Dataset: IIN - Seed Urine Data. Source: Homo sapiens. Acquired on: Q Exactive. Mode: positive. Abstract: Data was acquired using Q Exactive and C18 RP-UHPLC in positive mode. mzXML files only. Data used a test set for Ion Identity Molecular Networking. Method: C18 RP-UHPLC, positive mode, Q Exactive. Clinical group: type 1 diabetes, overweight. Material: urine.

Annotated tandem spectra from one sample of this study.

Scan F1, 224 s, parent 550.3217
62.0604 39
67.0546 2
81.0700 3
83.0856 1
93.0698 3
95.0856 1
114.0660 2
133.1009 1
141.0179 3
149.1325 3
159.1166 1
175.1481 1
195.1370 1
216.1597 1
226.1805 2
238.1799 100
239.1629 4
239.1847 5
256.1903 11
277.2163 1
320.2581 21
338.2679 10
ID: C26H48NO11+; most likely C26H47NO11 as [M+H]+. No structure assigned. (p = 0.92).
Fragment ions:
  62.0604 = C2H8NO+
  238.1799 = C14H24NO2+
  256.1903 = C14H26NO3+
  320.2581 = C20H34NO2+
  338.2679 = C20H36NO3+

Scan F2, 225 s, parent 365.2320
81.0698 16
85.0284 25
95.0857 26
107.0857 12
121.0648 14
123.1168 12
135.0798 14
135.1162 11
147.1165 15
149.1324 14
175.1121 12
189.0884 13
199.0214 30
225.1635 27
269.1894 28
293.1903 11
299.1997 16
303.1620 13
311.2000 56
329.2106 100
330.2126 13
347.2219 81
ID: Ion formula C21H33O5+; adduct and structure open. Likely class: Steroids and steroid derivatives. (p = 1.00).
Fragment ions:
  81.0698 = C6H9+
  85.0284 = C4H5O2+
  95.0857 = C7H11+
  107.0857 = C8H11+
  121.0648 = C8H9O+
  123.1168 = C9H15+
  135.0798 = C9H11O+
  135.1162 = C10H15+
  147.1165 = C11H15+
  149.1324 = C11H17+
  175.1121 = C12H15O+
  269.1894 = C19H25O+ (loss of C2H8O4)
  293.1903 = C21H25O+ (loss of H8O4)
  299.1997 = C20H27O2+ (loss of CH6O3)
  311.2000 = C21H27O2+ (loss of 3 H2O)
  329.2106 = C21H29O3+ (loss of 2 H2O)
  347.2219 = C21H31O4+ (loss of H2O)

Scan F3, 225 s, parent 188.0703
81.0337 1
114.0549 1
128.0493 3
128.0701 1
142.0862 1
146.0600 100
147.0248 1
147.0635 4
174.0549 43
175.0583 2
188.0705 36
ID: Ion formula C11H10NO2+; adduct and structure open. (p = 1.00).
Fragment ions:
  146.0600 = C9H8NO+ (loss of C2H2O)
  174.0549 = C10H8NO2+ (loss of CH2)
  188.0705 = precursor

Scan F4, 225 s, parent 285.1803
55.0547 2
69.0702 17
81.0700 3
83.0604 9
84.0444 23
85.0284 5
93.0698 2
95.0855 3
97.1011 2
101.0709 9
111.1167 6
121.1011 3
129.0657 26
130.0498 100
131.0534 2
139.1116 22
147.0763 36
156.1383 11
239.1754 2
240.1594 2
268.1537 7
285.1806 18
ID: Ion formula C14H25N2O4+; adduct and structure open. Likely class: Carboxylic acids and derivatives. (p = 1.00).
Fragment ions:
  69.0702 = C5H9+
  83.0604 = C4H7N2+
  84.0444 = C4H6NO+
  85.0284 = C4H5O2+
  101.0709 = C4H9N2O+
  111.1167 = C8H15+
  129.0657 = C5H9N2O2+
  130.0498 = C5H8NO3+
  139.1116 = C9H15O+
  147.0763 = C5H11N2O3+
  156.1383 = C9H18NO+
  268.1537 = C14H22NO4+ (loss of NH3)
  285.1806 = precursor

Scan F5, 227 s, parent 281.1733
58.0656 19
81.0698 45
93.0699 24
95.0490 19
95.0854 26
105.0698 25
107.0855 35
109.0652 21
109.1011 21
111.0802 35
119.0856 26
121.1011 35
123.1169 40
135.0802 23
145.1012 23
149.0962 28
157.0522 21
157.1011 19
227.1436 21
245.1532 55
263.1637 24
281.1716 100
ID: Ion formula C16H25O4+; adduct and structure open. (p = 1.00).
Fragment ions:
  81.0698 = C6H9+
  93.0699 = C7H9+
  95.0490 = C6H7O+
  95.0854 = C7H11+
  105.0698 = C8H9+
  107.0855 = C8H11+
  109.0652 = C7H9O+
  109.1011 = C8H13+
  111.0802 = C7H11O+
  119.0856 = C9H11+
  121.1011 = C9H13+
  123.1169 = C9H15+
  135.0802 = C9H11O+
  145.1012 = C11H13+
  149.0962 = C10H13O+
  227.1436 = C16H19O+ (loss of 3 H2O)
  245.1532 = C16H21O2+ (loss of 2 H2O)
  263.1637 = C16H23O3+ (loss of H2O)
  281.1716 = precursor
Structure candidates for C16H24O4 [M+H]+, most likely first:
  CC1CCCC=CC2CC(O)CC2C(O)C=CC(=O)O1 0.18
  something else 0.82

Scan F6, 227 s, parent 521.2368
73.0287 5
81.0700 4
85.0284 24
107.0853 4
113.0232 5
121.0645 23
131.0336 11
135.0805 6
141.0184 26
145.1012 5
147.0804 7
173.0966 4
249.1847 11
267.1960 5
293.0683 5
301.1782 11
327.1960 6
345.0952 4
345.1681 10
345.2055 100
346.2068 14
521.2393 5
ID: C27H37O10+; most likely C27H36O10 as [M+H]+. No structure assigned. Likely class: Steroids and steroid derivatives. (p = 0.97).
Fragment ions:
  73.0287 = C3H5O2+
  81.0700 = C6H9+
  85.0284 = C4H5O2+
  107.0853 = C8H11+
  113.0232 = C5H5O3+
  121.0645 = C8H9O+
  131.0336 = C5H7O4+
  135.0805 = C9H11O+
  141.0184 = C6H5O4+
  145.1012 = C11H13+
  147.0804 = C10H11O+
  173.0966 = C12H13O+
  249.1847 = C16H25O2+
  267.1960 = C16H27O3+
  301.1782 = C19H25O3+
  327.1960 = C21H27O3+
  345.1681 = C20H25O5+
  345.2055 = C21H29O4+
  521.2393 = precursor
Structure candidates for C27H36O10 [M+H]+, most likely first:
  CC12CCC(=O)C=C1CCC1C2C(=O)CC2(C)C(C(=O)COC3OC(C(=O)O)C(O)C(O)C3O)CCC12 (in silico) 0.09
  CC12CCC(=O)C=C1C(=O)CC1C2CCC2(C)C(C(=O)COC3OC(C(=O)O)C(O)C(O)C3O)CCC12 0.03
  CC12CCC(=O)C=C1CCC1C2C(=O)CC2(C)C(C(=O)COC(=O)C(O)C(O)C(O)C(O)C=O)CCC12 (in silico) 0.03
  something else 0.85

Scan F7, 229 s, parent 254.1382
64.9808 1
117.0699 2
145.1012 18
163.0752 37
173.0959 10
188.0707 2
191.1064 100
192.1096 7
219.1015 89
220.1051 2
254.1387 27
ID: Ibuprofen carboxy acid, CC(Cc1ccc(C(C)C(=O)O)cc1)C(=O)O; C13H16O4, [M+NH4]+. No standard was run. Likely class: Phenylpropanoic acids. (p = 0.92).
Fragment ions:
  145.1012 = C11H13+
  163.0752 = C10H11O2+ (loss of C3H9NO2)
  173.0959 = C12H13O+ (loss of CH7NO3)
  191.1064 = C12H15O2+ (loss of CH5NO2)
  219.1015 = C13H15O3+ (loss of H2O + NH3)
  254.1387 = precursor
Structure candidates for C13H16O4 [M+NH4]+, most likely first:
  Ibuprofen carboxy acid, CC(Cc1ccc(C(C)C(=O)O)cc1)C(=O)O 0.92
  something else 0.08

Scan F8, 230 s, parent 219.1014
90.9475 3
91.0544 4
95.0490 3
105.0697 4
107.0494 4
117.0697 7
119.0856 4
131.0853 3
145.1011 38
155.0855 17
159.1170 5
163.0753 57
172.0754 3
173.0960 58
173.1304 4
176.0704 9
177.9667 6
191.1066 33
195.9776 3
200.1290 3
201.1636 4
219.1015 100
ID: Ion formula C13H15O3+; adduct and structure open. Likely class: Phenylpropanoic acids. (p = 1.00) May be an in-source fragment of F7.
Fragment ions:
  91.0544 = C7H7+
  95.0490 = C6H7O+
  105.0697 = C8H9+
  107.0494 = C7H7O+
  117.0697 = C9H9+
  119.0856 = C9H11+
  131.0853 = C10H11+ (loss of C3H4O3)
  145.1011 = C11H13+ (loss of C2H2O3)
  155.0855 = C12H11+ (loss of CH2O2 + H2O)
  163.0753 = C10H11O2+ (loss of C3H4O)
  173.0960 = C12H13O+ (loss of CH2O2)
  191.1066 = C12H15O2+ (loss of CO)
  219.1015 = precursor

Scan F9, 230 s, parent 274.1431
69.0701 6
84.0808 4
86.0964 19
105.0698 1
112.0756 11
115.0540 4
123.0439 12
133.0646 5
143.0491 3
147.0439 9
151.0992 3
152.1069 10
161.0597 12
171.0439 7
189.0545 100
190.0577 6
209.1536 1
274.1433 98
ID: Ion formula C16H20NO3+; adduct and structure open. Likely class: Piperidines. (p = 1.00).
Fragment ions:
  69.0701 = C5H9+
  86.0964 = C5H12N+
  112.0756 = C6H10NO+
  123.0439 = C7H7O2+
  133.0646 = C9H9O+
  147.0439 = C9H7O2+
  152.1069 = C9H14NO+
  161.0597 = C10H9O2+
  171.0439 = C11H7O2+
  189.0545 = C11H9O3+ (loss of C5H11N)
  274.1433 = precursor

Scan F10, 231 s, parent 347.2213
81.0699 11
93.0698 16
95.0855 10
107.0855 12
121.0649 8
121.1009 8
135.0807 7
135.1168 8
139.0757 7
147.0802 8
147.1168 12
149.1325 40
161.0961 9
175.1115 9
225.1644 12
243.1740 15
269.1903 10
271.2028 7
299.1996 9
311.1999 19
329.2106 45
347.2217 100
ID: Ion formula C21H31O4+; adduct and structure open. Likely class: Steroids and steroid derivatives. (p = 1.00).
Fragment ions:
  81.0699 = C6H9+
  93.0698 = C7H9+
  95.0855 = C7H11+
  107.0855 = C8H11+
  121.0649 = C8H9O+
  121.1009 = C9H13+
  135.0807 = C9H11O+
  135.1168 = C10H15+
  139.0757 = C8H11O2+
  147.0802 = C10H11O+
  147.1168 = C11H15+
  149.1325 = C11H17+
  161.0961 = C11H13O+
  175.1115 = C12H15O+
  225.1644 = C17H21+
  243.1740 = C17H23O+
  269.1903 = C19H25O+ (loss of C2H6O3)
  299.1996 = C20H27O2+ (loss of CH4O2)
  311.1999 = C21H27O2+ (loss of 2 H2O)
  329.2106 = C21H29O3+ (loss of H2O)
  347.2217 = precursor

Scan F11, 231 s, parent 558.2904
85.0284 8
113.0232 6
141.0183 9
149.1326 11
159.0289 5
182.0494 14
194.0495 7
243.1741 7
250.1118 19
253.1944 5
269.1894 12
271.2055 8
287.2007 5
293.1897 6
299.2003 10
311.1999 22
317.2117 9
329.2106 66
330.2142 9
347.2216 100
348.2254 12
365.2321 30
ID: C27H44NO11+; most likely C27H40O11 as [M+NH4]+. No structure assigned. Likely class: Steroids and steroid derivatives. (p = 0.98).
Fragment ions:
  85.0284 = C4H5O2+
  113.0232 = C5H5O3+
  141.0183 = C6H5O4+
  149.1326 = C11H17+
  159.0289 = C6H7O5+
  243.1741 = C17H23O+
  253.1944 = C19H25+
  269.1894 = C19H25O+
  271.2055 = C19H27O+
  287.2007 = C19H27O2+
  293.1897 = C21H25O+
  299.2003 = C20H27O2+
  317.2117 = C20H29O3+
  329.2106 = C21H29O3+
  347.2216 = C21H31O4+
  365.2321 = C21H33O5+
Structure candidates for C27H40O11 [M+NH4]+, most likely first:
  CC12CCC(OC3OC(C(=O)O)C(O)C(O)C3O)CC1CCC1C2C(=O)CC2(C)C1CCC2(O)C(=O)CO 0.30
  CC12CCC(O)CC1CCC1C2C(=O)CC2(C)C1CCC2(O)C(=O)COC1OC(C(=O)O)C(O)C(O)C1O 0.19
  something else 0.51

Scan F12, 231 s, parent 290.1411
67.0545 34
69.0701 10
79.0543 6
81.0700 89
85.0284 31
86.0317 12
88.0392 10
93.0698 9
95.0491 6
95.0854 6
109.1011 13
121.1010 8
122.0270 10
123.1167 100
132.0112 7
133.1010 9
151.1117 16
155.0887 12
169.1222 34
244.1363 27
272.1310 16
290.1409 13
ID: C13H24NO4S+; most likely C13H23NO4S as [M+H]+. No structure assigned. Likely class: Carboxylic acids and derivatives. (p = 0.81).
Fragment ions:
  67.0545 = C5H7+
  69.0701 = C5H9+
  79.0543 = C6H7+
  81.0700 = C6H9+
  85.0284 = C4H5O2+
  88.0392 = C3H6NO2+
  93.0698 = C7H9+
  95.0491 = C6H7O+
  95.0854 = C7H11+
  109.1011 = C8H13+
  121.1010 = C9H13+
  122.0270 = C3H8NO2S+
  123.1167 = C9H15+
  132.0112 = C4H6NO2S+
  133.1010 = C10H13+
  151.1117 = C10H15O+
  155.0887 = C9H15S+
  169.1222 = C10H17O2+
  244.1363 = C12H22NO2S+ (loss of CH2O2)
  272.1310 = C13H22NO3S+ (loss of H2O)
  290.1409 = precursor

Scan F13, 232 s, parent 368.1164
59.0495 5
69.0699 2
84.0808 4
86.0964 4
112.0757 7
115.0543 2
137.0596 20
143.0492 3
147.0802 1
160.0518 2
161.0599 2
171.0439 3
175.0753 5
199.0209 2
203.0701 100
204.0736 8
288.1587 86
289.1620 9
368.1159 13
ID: C17H22NO6S+; most likely C17H21NO6S as [M+H]+. No structure assigned. (p = 0.99).
Fragment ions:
  59.0495 = C3H7O+
  84.0808 = C5H10N+
  112.0757 = C6H10NO+
  137.0596 = C8H9O2+
  175.0753 = C11H11O2+
  203.0701 = C12H11O3+
  288.1587 = C17H22NO3+ (loss of SO3)
  368.1159 = precursor
Structure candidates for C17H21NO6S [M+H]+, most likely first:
  COc1cc(C=CC=CC(=O)N2CCCCC2)ccc1OS(=O)(=O)O (in silico) 0.21
  something else 0.79

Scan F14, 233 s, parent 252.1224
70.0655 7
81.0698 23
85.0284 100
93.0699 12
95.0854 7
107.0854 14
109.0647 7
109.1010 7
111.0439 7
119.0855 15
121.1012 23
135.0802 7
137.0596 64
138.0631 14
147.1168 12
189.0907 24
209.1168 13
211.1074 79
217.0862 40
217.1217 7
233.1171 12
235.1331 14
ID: C13H18NO4+; most likely C13H14O4 as [M+NH4]+. No structure assigned. (p = 0.93).
Fragment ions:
  81.0698 = C6H9+
  85.0284 = C4H5O2+
  93.0699 = C7H9+
  95.0854 = C7H11+
  107.0854 = C8H11+
  109.0647 = C7H9O+
  109.1010 = C8H13+
  111.0439 = C6H7O2+
  119.0855 = C9H11+
  121.1012 = C9H13+
  135.0802 = C9H11O+
  137.0596 = C8H9O2+
  147.1168 = C11H15+
  189.0907 = C12H13O2+ (loss of CH5NO2)
  209.1168 = C12H17O3+ (loss of HNCO)
  217.0862 = C13H13O3+ (loss of H2O + NH3)

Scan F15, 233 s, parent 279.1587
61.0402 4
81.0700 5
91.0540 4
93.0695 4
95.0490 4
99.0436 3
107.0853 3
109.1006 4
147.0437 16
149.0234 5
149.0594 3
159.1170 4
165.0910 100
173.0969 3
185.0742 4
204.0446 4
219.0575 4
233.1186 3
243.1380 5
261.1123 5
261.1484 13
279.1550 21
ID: Ion formula C16H23O4+; adduct and structure open. (p = 1.00).
Fragment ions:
  81.0700 = C6H9+
  91.0540 = C7H7+
  147.0437 = C9H7O2+
  149.0234 = C8H5O3+
  165.0910 = C10H13O2+
  243.1380 = C16H19O2+ (loss of 2 H2O)
  261.1484 = C16H21O3+ (loss of H2O)

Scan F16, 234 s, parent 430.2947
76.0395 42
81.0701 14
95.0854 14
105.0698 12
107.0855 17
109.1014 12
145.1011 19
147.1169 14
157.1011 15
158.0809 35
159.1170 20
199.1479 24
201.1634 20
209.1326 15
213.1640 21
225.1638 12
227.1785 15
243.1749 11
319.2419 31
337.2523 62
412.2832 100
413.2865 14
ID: glycocholic acid, C26H43NO6, [M+H-2H2O]+, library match (level 2). SMILES CC(CCC(O)=NCC(=O)O)C1CCC2C3C(O)CC4CC(O)CCC4(C)C3CC(O)C12C. (Lipids and lipid-like molecules > Steroids and steroid derivatives).
Fragment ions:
  76.0395 = C2H6NO2+
  81.0701 = C6H9+
  95.0854 = C7H11+
  105.0698 = C8H9+
  107.0855 = C8H11+
  109.1014 = C8H13+
  145.1011 = C11H13+
  147.1169 = C11H15+
  157.1011 = C12H13+
  158.0809 = C7H12NO3+ (piece *C(C)CCC(O)=NCC(=O)O)
  159.1170 = C12H15+
  199.1479 = C15H19+
  201.1634 = C15H21+
  209.1326 = C16H17+
  213.1640 = C16H21+
  225.1638 = C17H21+
  227.1785 = C17H23+
  243.1749 = C17H23O+
  319.2419 = C24H31+
  337.2523 = C24H33O+ (loss of C2H7NO3)
  412.2832 = C26H38NO3+ (loss of H2O)

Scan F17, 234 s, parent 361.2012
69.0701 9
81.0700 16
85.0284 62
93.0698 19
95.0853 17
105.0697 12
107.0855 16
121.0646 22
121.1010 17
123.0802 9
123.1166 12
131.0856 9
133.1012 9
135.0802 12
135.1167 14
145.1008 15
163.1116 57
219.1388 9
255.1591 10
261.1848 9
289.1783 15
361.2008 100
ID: Ion formula C21H29O5+; adduct and structure open. (p = 1.00).
Fragment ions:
  69.0701 = C5H9+
  81.0700 = C6H9+
  85.0284 = C4H5O2+
  93.0698 = C7H9+
  95.0853 = C7H11+
  105.0697 = C8H9+
  107.0855 = C8H11+
  121.0646 = C8H9O+
  121.1010 = C9H13+
  123.0802 = C8H11O+
  123.1166 = C9H15+
  131.0856 = C10H11+
  133.1012 = C10H13+
  135.0802 = C9H11O+
  135.1167 = C10H15+
  145.1008 = C11H13+
  163.1116 = C11H15O+
  219.1388 = C14H19O2+
  255.1591 = C14H23O4+
  261.1848 = C17H25O2+
  289.1783 = C18H25O3+ (loss of C3H4O2)
  361.2008 = precursor

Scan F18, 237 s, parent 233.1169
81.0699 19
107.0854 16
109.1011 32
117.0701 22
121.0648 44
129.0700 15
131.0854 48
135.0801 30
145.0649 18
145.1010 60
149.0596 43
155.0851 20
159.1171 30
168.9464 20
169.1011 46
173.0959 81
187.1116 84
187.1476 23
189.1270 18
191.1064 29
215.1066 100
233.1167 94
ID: Ion formula C14H17O3+; adduct and structure open. (p = 1.00).
Fragment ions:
  81.0699 = C6H9+
  107.0854 = C8H11+
  109.1011 = C8H13+
  117.0701 = C9H9+
  121.0648 = C8H9O+
  129.0700 = C10H9+
  131.0854 = C10H11+
  135.0801 = C9H11O+ (loss of C5H6O2)
  145.0649 = C10H9O+ (loss of C4H8O2)
  145.1010 = C11H13+ (loss of C3H4O3)
  149.0596 = C9H9O2+ (loss of C5H8O)
  155.0851 = C12H11+ (loss of C2H6O3)
  159.1171 = C12H15+ (loss of C2H2O3)
  169.1011 = C13H13+ (loss of CH2O2 + H2O)
  173.0959 = C12H13O+ (loss of C2H4O2)
  187.1116 = C13H15O+ (loss of CH2O2)
  189.1270 = C13H17O+ (loss of CO2)
  191.1064 = C12H15O2+ (loss of C2H2O)
  215.1066 = C14H15O2+ (loss of H2O)
  233.1167 = precursor

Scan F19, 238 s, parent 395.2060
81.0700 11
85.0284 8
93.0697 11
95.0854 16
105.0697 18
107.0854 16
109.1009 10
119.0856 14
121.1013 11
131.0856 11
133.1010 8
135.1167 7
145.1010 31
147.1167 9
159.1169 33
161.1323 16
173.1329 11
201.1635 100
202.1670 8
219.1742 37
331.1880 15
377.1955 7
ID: Best ion formula, uncertain: C21H31O7+. (p = 0.81).
Fragment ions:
  81.0700 = C6H9+
  85.0284 = C4H5O2+
  93.0697 = C7H9+
  95.0854 = C7H11+
  105.0697 = C8H9+
  107.0854 = C8H11+
  109.1009 = C8H13+
  119.0856 = C9H11+
  121.1013 = C9H13+
  131.0856 = C10H11+
  133.1010 = C10H13+
  135.1167 = C10H15+
  145.1010 = C11H13+
  147.1167 = C11H15+
  159.1169 = C12H15+
  161.1323 = C12H17+
  173.1329 = C13H17+
  201.1635 = C15H21+
  219.1742 = C15H23O+
  377.1955 = C21H29O6+ (loss of H2O)

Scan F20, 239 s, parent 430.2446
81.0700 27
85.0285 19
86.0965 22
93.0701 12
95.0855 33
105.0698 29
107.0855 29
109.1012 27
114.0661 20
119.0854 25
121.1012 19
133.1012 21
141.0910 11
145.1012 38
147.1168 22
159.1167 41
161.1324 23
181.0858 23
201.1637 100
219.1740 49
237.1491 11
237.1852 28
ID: Ion formula C21H36NO8+; adduct and structure open. (p = 0.99).
Fragment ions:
  81.0700 = C6H9+
  85.0285 = C4H5O2+
  93.0701 = C7H9+
  95.0855 = C7H11+
  105.0698 = C8H9+
  107.0855 = C8H11+
  109.1012 = C8H13+
  119.0854 = C9H11+
  121.1012 = C9H13+
  133.1012 = C10H13+
  141.0910 = C8H13O2+
  145.1012 = C11H13+
  147.1168 = C11H15+
  159.1167 = C12H15+
  161.1324 = C12H17+
  181.0858 = C10H13O3+
  201.1637 = C15H21+
  219.1740 = C15H23O+
  237.1491 = C14H21O3+
  237.1852 = C15H25O2+

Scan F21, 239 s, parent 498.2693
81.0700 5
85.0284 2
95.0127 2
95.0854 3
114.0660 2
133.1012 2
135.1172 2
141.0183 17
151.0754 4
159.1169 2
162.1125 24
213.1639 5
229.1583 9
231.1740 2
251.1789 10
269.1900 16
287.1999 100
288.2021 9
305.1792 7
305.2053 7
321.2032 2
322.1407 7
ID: Ion formula C25H40NO9+; adduct and structure open. Likely class: Steroids and steroid derivatives. (p = 0.93).
Fragment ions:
  81.0700 = C6H9+
  141.0183 = C6H5O4+
  151.0754 = C9H11O2+
  162.1125 = C7H16NO3+
  213.1639 = C16H21+
  229.1583 = C16H21O+
  251.1789 = C19H23+
  269.1900 = C19H25O+
  287.1999 = C19H27O2+

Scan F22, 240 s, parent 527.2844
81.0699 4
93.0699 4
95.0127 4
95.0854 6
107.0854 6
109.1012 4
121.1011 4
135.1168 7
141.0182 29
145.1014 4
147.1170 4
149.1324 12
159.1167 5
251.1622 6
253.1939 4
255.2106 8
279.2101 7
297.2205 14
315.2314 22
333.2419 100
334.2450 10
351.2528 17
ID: C27H43O10+; most likely C27H42O10 as [M+H]+. No structure assigned. Likely class: Steroids and steroid derivatives. (p = 0.95).
Fragment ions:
  81.0699 = C6H9+
  93.0699 = C7H9+
  95.0854 = C7H11+
  107.0854 = C8H11+
  109.1012 = C8H13+
  135.1168 = C10H15+
  141.0182 = C6H5O4+
  149.1324 = C11H17+
  159.1167 = C12H15+
  255.2106 = C19H27+
  279.2101 = C21H27+
  297.2205 = C21H29O+
  315.2314 = C21H31O2+
  333.2419 = C21H33O3+
  351.2528 = C21H35O4+
Structure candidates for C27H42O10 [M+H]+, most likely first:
  CC12CC(=O)C3C(CCC4CC(OC5OC(C(=O)O)C(O)C(O)C5O)CCC43C)C1CCC2C(O)CO 0.08
  CC12CCC(O)CC1CCC1C2CCC2(C)C1CCC2(O)C(=O)COC1OC(C(=O)O)C(O)C(O)C1O 0.04
  something else 0.88

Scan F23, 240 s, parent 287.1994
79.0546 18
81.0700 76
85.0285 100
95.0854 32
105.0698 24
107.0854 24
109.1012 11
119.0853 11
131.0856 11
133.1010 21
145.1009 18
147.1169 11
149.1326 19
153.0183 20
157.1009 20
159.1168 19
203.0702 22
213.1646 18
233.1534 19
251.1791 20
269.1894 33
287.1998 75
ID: Best ion formula, uncertain: C19H27O2+. (p = 0.80) May be an in-source fragment of F21.
Fragment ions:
  79.0546 = C6H7+
  81.0700 = C6H9+
  85.0285 = C4H5O2+
  95.0854 = C7H11+
  105.0698 = C8H9+
  107.0854 = C8H11+
  109.1012 = C8H13+
  119.0853 = C9H11+
  131.0856 = C10H11+
  133.1010 = C10H13+
  145.1009 = C11H13+
  147.1169 = C11H15+
  149.1326 = C11H17+
  157.1009 = C12H13+
  159.1168 = C12H15+
  213.1646 = C16H21+ (loss of C3H6O2)
  233.1534 = C15H21O2+ (loss of C4H6)
  251.1791 = C19H23+ (loss of 2 H2O)
  269.1894 = C19H25O+ (loss of H2O)
  287.1998 = precursor

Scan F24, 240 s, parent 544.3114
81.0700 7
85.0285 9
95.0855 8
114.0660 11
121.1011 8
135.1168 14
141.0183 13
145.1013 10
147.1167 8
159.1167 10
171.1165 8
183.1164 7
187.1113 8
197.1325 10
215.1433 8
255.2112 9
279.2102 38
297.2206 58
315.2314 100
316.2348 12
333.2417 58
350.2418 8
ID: C27H46NO10+; most likely C27H42O10 as [M+NH4]+. No structure assigned. Likely class: Steroids and steroid derivatives. (p = 0.93).
Fragment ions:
  81.0700 = C6H9+
  85.0285 = C4H5O2+
  95.0855 = C7H11+
  121.1011 = C9H13+
  135.1168 = C10H15+
  141.0183 = C6H5O4+
  145.1013 = C11H13+
  147.1167 = C11H15+
  159.1167 = C12H15+
  171.1165 = C13H15+
  183.1164 = C14H15+
  187.1113 = C13H15O+
  197.1325 = C15H17+
  215.1433 = C15H19O+
  255.2112 = C19H27+
  279.2102 = C21H27+
  297.2206 = C21H29O+
  315.2314 = C21H31O2+
  333.2417 = C21H33O3+

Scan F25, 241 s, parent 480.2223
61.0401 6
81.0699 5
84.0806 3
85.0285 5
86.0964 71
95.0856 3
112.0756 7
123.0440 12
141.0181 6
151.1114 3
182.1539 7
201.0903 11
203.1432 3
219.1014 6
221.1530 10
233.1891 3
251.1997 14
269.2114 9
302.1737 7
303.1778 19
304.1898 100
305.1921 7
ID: C24H34NO9+; most likely C24H33NO9 as [M+H]+. No structure assigned. (p = 0.91).
Fragment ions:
  81.0699 = C6H9+
  85.0285 = C4H5O2+
  86.0964 = C5H12N+
  112.0756 = C6H10NO+
  123.0440 = C7H7O2+
  141.0181 = C6H5O4+
  182.1539 = C11H20NO+
  201.0903 = C13H13O2+
  219.1014 = C13H15O3+
  221.1530 = C14H21O2+
  251.1997 = C16H27O2+
  269.2114 = C16H29O3+
  302.1737 = C18H24NO3+
  304.1898 = C18H26NO3+
